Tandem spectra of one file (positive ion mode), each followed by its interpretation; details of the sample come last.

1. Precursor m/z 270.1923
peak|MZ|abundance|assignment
1|182.165|1|
2|183.149|3|C10H19N2O+
3|210.160|2|C11H20N3O+
4|211.144|40|C11H19N2O2+
5|212.148|2|
6|228.171|1|
7|253.166|14|C12H21N4O2+
8|254.170|1|
9|270.193|100|C12H24N5O2+ (precursor)
ID: C12H24N5O2+; most likely C12H23N5O2 as [M+H]+. No structure assigned. Estimated probability 0.99. Elutes at 0.8 min.
Chance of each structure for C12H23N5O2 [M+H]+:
  cyclo(L-Leu-Arg), CC(C)CC1NC(=O)C(CCCNC(=N)N)NC1=O: 0.43
  CCC(C)C1NC(=O)C(CCCNC(=N)N)NC1=O (in silico): 0.04
  not listed: 0.53

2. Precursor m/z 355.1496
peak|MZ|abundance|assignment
1|100.076|30|C5H10NO+
2|102.055|21|C4H8NO2+
3|116.071|14|C5H10NO2+
4|136.076|3|
5|146.081|100|C6H12NO3+
6|147.085|3|
7|156.077|3|
8|178.073|3|
9|182.081|4|
10|183.113|9|C9H15N2O2+
11|195.113|4|
12|208.097|4|
13|211.108|5|C10H15N2O3+
14|224.078|25|
15|239.103|12|C11H15N2O4+
16|259.129|9|C11H19N2O5+
17|309.145|16|C15H21N2O5+
18|355.150|6|C16H23N2O7+ (precursor)
ID: C16H23N2O7+; most likely C16H22N2O7 as [M+H]+. No structure assigned. Estimated probability 0.98. Elutes at 0.8 min.

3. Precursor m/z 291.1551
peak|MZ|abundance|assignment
1|100.076|31|C5H10NO+
2|102.055|18|C4H8NO2+
3|118.086|4|
4|128.071|2|
5|131.082|3|
6|132.066|19|C5H10NO3+
7|132.102|3|
8|146.081|100|C6H12NO3+
9|147.085|4|
10|199.144|3|
11|221.092|3|
12|227.139|3|
13|245.150|34|C11H21N2O4+
14|246.134|2|
15|246.153|3|
16|250.117|5|
17|273.144|4|
18|291.155|16|C12H23N2O6+ (precursor)
ID: The ion is C12H23N2O6+. Estimated probability 1.00. Elutes at 0.7 min.

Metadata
Species: Mitsuaria sp. BK037
Acquired on: Q Exactive
Sample metadata: medium: R2A; method: C18 reverse phase, positive mode, Q Exactive; strain: Mitsuaria sp. BK037; extract: methanol-water (1:1); material: culture supernatant
Study: Populus trees 153 microbial isolates
MassIVE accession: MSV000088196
